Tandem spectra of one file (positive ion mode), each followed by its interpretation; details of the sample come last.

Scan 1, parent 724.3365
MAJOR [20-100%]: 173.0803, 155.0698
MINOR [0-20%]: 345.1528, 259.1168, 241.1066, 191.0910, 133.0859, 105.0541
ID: Likely formula C32H50O17 ([M+NH4]+, ion C32H54NO17+). Class: Carboxylic acids and derivatives. tR 142 s.
Candidates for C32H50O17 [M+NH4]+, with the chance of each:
  CC(O)CC(=O)OC(C)CC(=O)OC(C)CC(=O)OC(C)CC(=O)OC(C)CC(=O)OC(C)CC(=O)OC(C)CC(=O)OC(C)CC(=O)O (in silico), p=24%
  other, p=76%
Peaks:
  259.1168 C12H19O6+
  241.1066 C12H17O5+
  191.0910 C8H15O5+
  173.0803 C8H13O4+
  155.0698 C8H11O3+
  105.0541 C4H9O3+

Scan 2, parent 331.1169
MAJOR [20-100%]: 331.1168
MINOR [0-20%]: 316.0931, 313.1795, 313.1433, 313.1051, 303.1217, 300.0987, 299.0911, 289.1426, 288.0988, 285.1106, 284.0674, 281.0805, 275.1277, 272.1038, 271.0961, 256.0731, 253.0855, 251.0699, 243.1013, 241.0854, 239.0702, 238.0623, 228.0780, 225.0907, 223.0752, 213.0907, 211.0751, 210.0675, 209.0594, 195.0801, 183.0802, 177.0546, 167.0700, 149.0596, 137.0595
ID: Likely formula C18H18O6 ([M+H]+, ion C18H19O6+). tR 134 s.
Candidates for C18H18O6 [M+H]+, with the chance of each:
  COc1cc(C(C=O)=Cc2cc(OC)c(O)c(OC)c2)ccc1O (in silico), p=11%
  COc1cc(C#Cc2cc(OC)c(O)c(OC)c2)cc(OC)c1O, p=4%
  other, p=85%
Peaks:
  331.1168 precursor
  316.0931 C17H16O6+•
  313.1051 C18H17O5+ (H2O lost)
  303.1217 C17H19O5+ (CO lost)
  300.0987 C17H16O5+•
  299.0911 C17H15O5+ (CH4O lost)
  288.0988 C16H16O5+•
  285.1106 C17H17O4+ (CH2O2 lost)
  284.0674 C16H12O5+•
  281.0805 C17H13O4+ (CH6O2 lost)
  275.1277 C16H19O4+ (C2O2 lost)
  272.1038 C16H16O4+•
  271.0961 C16H15O4+ (C2H4O2 lost)
  256.0731 C15H12O4+•
  253.0855 C16H13O3+ (C2H6O3 lost)
  251.0699 C16H11O3+ (C2H8O3 lost)
  243.1013 C15H15O3+ (C3H4O3 lost)
  241.0854 C15H13O3+ (C3H6O3 lost)
  239.0702 C15H11O3+ (C3H8O3 lost)
  238.0623 C15H10O3+•
  228.0780 C14H12O3+•
  225.0907 C15H13O2+
  223.0752 C15H11O2+
  213.0907 C14H13O2+
  211.0751 C14H11O2+
  210.0675 C14H10O2+•
  209.0594 C14H9O2+
  195.0801 C14H11O+
  183.0802 C13H11O+
  177.0546 C10H9O3+
  167.0700 C9H11O3+
  149.0596 C9H9O2+
  137.0595 C8H9O2+

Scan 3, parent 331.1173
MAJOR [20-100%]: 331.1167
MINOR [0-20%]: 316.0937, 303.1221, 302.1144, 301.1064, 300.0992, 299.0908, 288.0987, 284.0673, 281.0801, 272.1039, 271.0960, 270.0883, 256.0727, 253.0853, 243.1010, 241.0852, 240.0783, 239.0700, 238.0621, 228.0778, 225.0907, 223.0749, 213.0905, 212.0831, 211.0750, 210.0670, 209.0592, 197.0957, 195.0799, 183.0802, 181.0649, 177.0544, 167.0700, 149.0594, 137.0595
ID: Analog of 3,4,6-trimethoxyphenanthrene-2,7-diol (COc1cc2c(ccc3cc(O)c(OC)c(OC)c32)cc1O); mass difference +30.0106, +CH2O. Ion C18H19O6+, neutral C18H18O6. Treat the relationship as a lead only. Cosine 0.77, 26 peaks. tR 124 s.
Peaks:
  331.1167 precursor
  316.0937 C17H16O6+•
  303.1221 C17H19O5+ (CO lost)
  302.1144 C17H18O5+•
  301.1064 C17H17O5+ (CH2O lost)
  300.0992 C17H16O5+•
  299.0908 C17H15O5+ (CH4O lost)
  288.0987 C16H16O5+•
  284.0673 C16H12O5+•
  272.1039 C16H16O4+•
  271.0960 C16H15O4+ (C2H4O2 lost)
  270.0883 C16H14O4+•
  256.0727 C15H12O4+•
  253.0853 C16H13O3+ (C2H6O3 lost)
  243.1010 C15H15O3+ (C3H4O3 lost)
  241.0852 C15H13O3+ (C3H6O3 lost)
  240.0783 C15H12O3+•
  239.0700 C15H11O3+ (C3H8O3 lost)
  228.0778 C14H12O3+•
  225.0907 C15H13O2+
  223.0749 C15H11O2+
  213.0905 C14H13O2+
  212.0831 C14H12O2+•
  211.0750 C14H11O2+
  210.0670 C14H10O2+•
  209.0592 C14H9O2+
  197.0957 C14H13O+
  195.0799 C14H11O+
  183.0802 C13H11O+
  181.0649 C13H9O+
  177.0544 C10H9O3+

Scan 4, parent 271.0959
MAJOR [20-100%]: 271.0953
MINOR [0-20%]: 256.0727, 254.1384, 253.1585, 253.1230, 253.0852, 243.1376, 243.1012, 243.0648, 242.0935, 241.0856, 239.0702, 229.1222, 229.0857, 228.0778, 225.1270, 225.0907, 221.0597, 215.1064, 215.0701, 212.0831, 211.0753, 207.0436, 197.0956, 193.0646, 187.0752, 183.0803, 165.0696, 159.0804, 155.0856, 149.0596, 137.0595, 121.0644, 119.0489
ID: The ion is C16H15O4+. tR 135 s.
Peaks:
  271.0953 precursor
  253.0852 C16H13O3+ (H2O lost)
  243.1012 C15H15O3+ (CO lost)
  243.0648 C14H11O4+ (C2H4 lost)
  241.0856 C15H13O3+ (CH2O lost)
  239.0702 C15H11O3+ (CH4O lost)
  229.0857 C14H13O3+ (C2H2O lost)
  225.0907 C15H13O2+ (CH2O2 lost)
  221.0597 C15H9O2+ (CH6O2 lost)
  215.1064 C14H15O2+ (C2O2 lost)
  215.0701 C13H11O3+ (C3H4O lost)
  211.0753 C14H11O2+ (C2H4O2 lost)
  197.0956 C14H13O+ (C2H2O3 lost)
  193.0646 C14H9O+ (C2H6O3 lost)
  187.0752 C12H11O2+ (C4H4O2 lost)
  183.0803 C13H11O+ (C3H4O3 lost)
  165.0696 C13H9+
  159.0804 C11H11O+
  155.0856 C12H11+
  149.0596 C9H9O2+
  137.0595 C8H9O2+
  121.0644 C8H9O+
  119.0489 C8H7O+

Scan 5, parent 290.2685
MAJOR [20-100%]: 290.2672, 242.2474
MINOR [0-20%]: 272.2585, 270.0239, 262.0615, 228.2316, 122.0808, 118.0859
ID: Likely formula C16H35NO3 ([M+H]+, ion C16H36NO3+). Class: Organonitrogen compounds. tR 131 s.
Candidates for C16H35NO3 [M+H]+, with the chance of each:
  N,N-bis(2-hydroxyethyl)dodecan-1-amine oxide, CCCCCCCCCCCC[N+]([O-])(CCO)CCO, p=46%
  other, p=54%
Peaks:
  290.2672 precursor
  272.2585 C16H34NO2+ (H2O lost)
  242.2474 C15H32NO+ (CH4O2 lost)
  122.0808 C4H12NO3+
  118.0859 C5H12NO2+

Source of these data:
Source given for the study: soil microbial community
Mass spectrometer: LTQ Orbitrap Velos Pro
Preparation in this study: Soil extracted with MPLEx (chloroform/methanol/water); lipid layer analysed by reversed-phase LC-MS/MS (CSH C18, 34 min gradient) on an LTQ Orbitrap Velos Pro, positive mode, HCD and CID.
This injection: time: 0 min after wet-up; material: arid grassland soil; treatment: dry soil, no rewetting; method: LC-MS/MS positive mode, reversed-phase lipidomics
Dataset: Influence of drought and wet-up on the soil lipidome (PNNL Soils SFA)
